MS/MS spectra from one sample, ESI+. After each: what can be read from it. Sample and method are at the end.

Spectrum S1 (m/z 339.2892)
strong (>30%): 339.290 [precursor]
medium (5-30%): 265.253 [C18H33O+ (C3H6O2 lost)] 247.243 [C18H31+ (C3H8O3 lost)] 149.133 [C11H17+ (C10H22O3 lost)] 135.117 [C10H15+] 123.117 [C9H15+] 121.101 [C9H13+] 111.117 [C8H15+] 109.101 [C8H13+] 107.086 [C8H11+] 97.101 [C7H13+] 95.085 [C7H11+] 93.070 [C7H9+]
weak (<5%): 163.149 [C12H19+ (C9H20O3 lost)]
-> The ion is C21H39O3+. Observed at 23.4 min.

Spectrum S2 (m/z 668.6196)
strong (>30%): 311.295 [C20H39O2+] 283.264 [C18H35O2+]
medium (5-30%): 668.621 [precursor]
-> Best ion formula, uncertain: C41H82NO5+. Observed at 23.5 min.

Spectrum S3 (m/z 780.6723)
strong (>30%): 264.269 [C18H34N+]
medium (5-30%): 282.280 [C18H36NO+] 265.273 252.270 [C17H34N+] 250.254 [C17H32N+]
weak (<5%): 618.621 602.627 [C41H80NO+ (C6H10O6 lost)] 354.375
-> Likely formula C47H91NO8 ([M+H-H2O]+, ion C47H90NO7+). Observed at 24.0 min.

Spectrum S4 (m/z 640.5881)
strong (>30%): 283.264 [C18H35O2+]
medium (5-30%): 640.582 [precursor] 312.299 311.295 [C20H39O2+] 284.267 255.233 [C16H31O2+]
weak (<5%): 313.301 285.271
-> Best ion formula, uncertain: C39H78NO5+. Observed at 24.3 min.

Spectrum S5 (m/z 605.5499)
strong (>30%): 605.552 [precursor]
medium (5-30%): 267.269 [C18H35O+] 265.255 264.269 247.243 [C18H31+] 149.133 [C11H17+] 137.133 [C10H17+] 135.117 [C10H15+] 123.117 [C9H15+] 121.101 [C9H13+] 111.117 [C8H15+] 109.101 [C8H13+] 97.101 [C7H13+] 95.086 [C7H11+]
-> Likely formula C39H74O5 ([M+H-H2O]+, ion C39H73O4+). Observed at 24.3 min.

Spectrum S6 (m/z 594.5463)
strong (>30%): 321.280 [C21H37O2+] 297.280 [C19H37O2+]
medium (5-30%): 310.311 [C20H40NO+]
weak (<5%): 327.338 311.315 263.238 123.117 109.101 95.086 [C7H11+]
-> Likely formula C37H68O4 ([M+NH4]+, ion C37H72NO4+). Observed at 24.3 min.
Structure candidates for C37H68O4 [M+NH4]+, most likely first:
- 0.32 CCCCCC=CCC=CCCCCCCCC(=O)OC(C)COC(=O)CCCCCCCCCCCCCCC
- 0.05 3-hexadecanoyloxypropyl (9Z,12Z)-octadeca-9,12-dienoate, CCCCCC=CCC=CCCCCCCCC(=O)OCCCOC(=O)CCCCCCCCCCCCCCC
- 0.04 CCCCCC=CCC=CCCCCCCCC(=O)OCC(C)OC(=O)CCCCCCCCCCCCCCC (in silico)
- 0.59 none of these

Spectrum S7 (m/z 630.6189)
strong (>30%): 264.269 [C18H34N+]
medium (5-30%): 282.280 [C18H36NO+] 265.273 252.270 [C17H34N+]
weak (<5%): 612.610 283.283
-> Lipid: Cer 18:1;O2/24:1 (C42H81NO3, [M+H-H2O]+). Observed at 24.4 min.

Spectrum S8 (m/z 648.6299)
strong (>30%): 648.629 [precursor] 282.280 [C18H36NO+] 264.269 [C18H34N+]
medium (5-30%): 630.612 544.613 432.232 313.372 300.291 [C18H38NO2+] 298.274 [C18H36NO2+] 280.264 [C18H34NO+] 262.253 [C18H32N+] 252.268 [C17H34N+]
weak (<5%): 547.545 [C37H71O2+ (C5H11NO lost)] 244.844
-> Fragments are those of a ceramide. Mass fits Cer 18:1;O2/24:1, C42H81NO3, as [M+H]+. Observed at 24.4 min.

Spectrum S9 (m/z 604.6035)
strong (>30%): 264.269 [C18H34N+]
medium (5-30%): 282.280 [C18H36NO+] 252.270 [C17H34N+] 236.238 [C16H30N+]
weak (<5%): 340.359 265.273 254.249 250.254 [C17H32N+]
-> Lipid: Cer 18:1;O2/22:0 (C40H79NO3, [M+H-H2O]+). Observed at 24.4 min.

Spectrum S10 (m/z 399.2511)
strong (>30%): 199.074 [C6H16O5P+]
medium (5-30%): 299.163 [C12H28O6P+ (C6H12O lost)] 143.011 [C2H8O5P+] 125.000 [C2H6O4P+] 101.096 [C6H13O+] 98.984 [H4O4P+]
weak (<5%): 381.317 353.321 296.295 267.121 243.101 [C8H20O6P+ (C10H20O lost)]
-> Level 3: C18H39O7P | [M+H]+ | Tri(butoxyethyl)phosphate or isomer | CCCCOCCOP(=O)(OCCOCCCC)OCCOCCCC. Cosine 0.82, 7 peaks. Observed at 24.5 min.

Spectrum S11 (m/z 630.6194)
strong (>30%): 262.254 [C18H32N+]
medium (5-30%): 280.264 [C18H34NO+] 264.269 [C18H34N+] 263.257 250.254 [C17H32N+]
weak (<5%): 612.611 368.390 282.280 252.270
-> The ion is C42H80NO2+. Class: Fatty Acyls. Observed at 24.6 min.

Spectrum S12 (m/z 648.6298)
strong (>30%): 648.626 [precursor] 280.264 [C18H34NO+] 264.269 [C18H34N+] 262.253 [C18H32N+]
medium (5-30%): 630.617 [C42H80NO2+ (H2O lost)] 441.292 368.391 [C24H50NO+] 326.309 300.290 [C18H38NO2+] 298.273 [C18H36NO2+] 289.236 282.281 [C18H36NO+] 252.269 [C17H34N+] 97.065 [C6H9O+]
-> Level 3: Cer 42:2;O2 | C42H81NO3 | [M+H]+. Observed at 24.6 min.

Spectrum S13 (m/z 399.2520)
strong (>30%): 199.073 [C6H16O5P+]
medium (5-30%): 299.163 [C12H28O6P+ (C6H12O lost)] 143.011 [C2H8O5P+] 125.000 [C2H6O4P+] 101.096 [C6H13O+] 98.984 [H4O4P+]
weak (<5%): 381.317 353.320 296.295 267.120 243.100 [C8H20O6P+ (C10H20O lost)] 111.044
-> Level 3: C18H39O7P | [M+H]+ | Tri(butoxyethyl)phosphate or isomer | O(CCOCCCC)P(=O)(OCCOCCCC)OCCOCCCC. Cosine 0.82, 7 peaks. Observed at 24.8 min.

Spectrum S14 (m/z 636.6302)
strong (>30%): 636.637 [precursor] 310.311 [C20H40NO+] 300.290 [C18H38NO2+]
medium (5-30%): 619.624 618.620 [C41H80NO2+ (H2O lost)] 309.280 [C20H37O2+] 286.272 283.264 [C18H35O2+] 282.279 [C18H36NO+] 264.269 [C18H34N+] 250.253 [C17H32N+] 95.085 [C7H11+]
weak (<5%): 368.388 [C24H50NO+] 311.293
-> Level 3: Cer 18:1;O2/23:0 | C41H81NO3 | [M+H]+. Observed at 24.9 min.

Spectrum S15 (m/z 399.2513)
strong (>30%): 199.074 [C6H16O5P+]
medium (5-30%): 299.163 [C12H28O6P+ (C6H12O lost)] 243.101 [C8H20O6P+ (C10H20O lost)] 143.011 [C2H8O5P+] 125.000 [C2H6O4P+] 101.096 [C6H13O+] 98.984 [H4O4P+]
weak (<5%): 381.316 353.322 296.295 267.122 111.044
-> [M+H]+ of C18H39O7P. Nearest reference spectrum Tri(butoxyethyl)phosphate, O(CCOCCCC)P(=O)(OCCOCCCC)OCCOCCCC; the fit is partial, so an isomer is as likely. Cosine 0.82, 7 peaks. Observed at 25.0 min.

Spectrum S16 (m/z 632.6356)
strong (>30%): 278.285 [C19H36N+] 264.269 [C18H34N+]
medium (5-30%): 296.296 [C19H38NO+] 282.280 [C18H36NO+] 252.270 [C17H34N+]
weak (<5%): 632.638 [precursor] 614.625 368.390 266.285 [C18H36N+] 265.273 250.254
-> Lipid: Cer 42:1;O2 (C42H83NO3, [M+H-H2O]+). Observed at 25.1 min.

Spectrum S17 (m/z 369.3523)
strong (>30%): 369.353 [precursor]
medium (5-30%): 259.243 [C19H31+ (C8H14 lost)] 243.212 [C18H27+ (C9H18 lost)] 215.180 [C16H23+ (C11H22 lost)] 175.149 [C13H19+ (C14H26 lost)] 161.133 [C12H17+] 149.133 [C11H17+] 147.117 [C11H15+] 135.117 [C10H15+] 109.101 [C8H13+]
weak (<5%): 257.227 [C19H29+ (C8H16 lost)] 203.180 [C15H23+ (C12H22 lost)] 189.164 [C14H21+ (C13H24 lost)] 95.086 [C7H11+]
-> The ion is C27H45+. Observed at 25.2 min.

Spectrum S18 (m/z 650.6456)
strong (>30%): 650.648 [precursor] 300.291 [C18H38NO2+] 282.280 [C18H36NO+] 264.269 [C18H34N+]
medium (5-30%): 632.636 [C42H82NO2+ (H2O lost)] 368.392 328.322 [C20H42NO2+] 252.271
weak (<5%): 571.979 503.567 310.312 [C20H40NO+] 272.256 109.102 95.085 [C7H11+]
-> Lipid: Cer 18:1;O2/24:0 (C42H83NO3, [M+H]+). Observed at 25.2 min.

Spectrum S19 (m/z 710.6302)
strong (>30%): 521.458 [C33H61O4+ (C10H23NO2 lost)] 493.427 [C31H57O4+] 439.380 [C27H51O4+] 411.348 [C25H47O4+]
medium (5-30%): 549.490 [C35H65O4+ (C8H19NO2 lost)] 465.395 [C29H53O4+] 437.364 [C27H49O4+] 343.225 311.295 [C20H39O2+] 265.253 [C18H33O+] 183.175 [C12H23O+] 155.143 [C10H19O+] 109.101 [C8H13+] 95.086 [C7H11+]
-> Level 3: TG 40:1 | C43H80O6 | [M+NH4]+. Observed at 25.2 min.

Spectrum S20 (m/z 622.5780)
strong (>30%): 325.311 [C21H41O2+] 323.296 [C21H39O2+] 321.280 [C21H37O2+]
weak (<5%): 263.237 123.117 109.101 95.086 [C7H11+]
-> Likely formula C39H72O4 ([M+NH4]+, ion C39H76NO4+). Observed at 25.3 min.
Structure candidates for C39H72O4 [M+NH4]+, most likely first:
- 0.11 CCCCCC=CCC=CCCCCCCCC(=O)OC(C)COC(=O)CCCCCCCCCCCCCCCCC (in silico)
- 0.06 CCCCCC=CCC=CCCCCCCCC(=O)OCCCOC(=O)CCCCCCCCCCCCCCCCC (in silico)
- 0.83 none of these

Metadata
Source: Homo sapiens
Acquired on: LTQ Velos ETD
Study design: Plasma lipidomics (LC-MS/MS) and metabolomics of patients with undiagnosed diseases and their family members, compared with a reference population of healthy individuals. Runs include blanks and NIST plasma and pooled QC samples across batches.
This injection: material: blood plasma; method: LC-MS/MS lipidomics, positive mode
Project: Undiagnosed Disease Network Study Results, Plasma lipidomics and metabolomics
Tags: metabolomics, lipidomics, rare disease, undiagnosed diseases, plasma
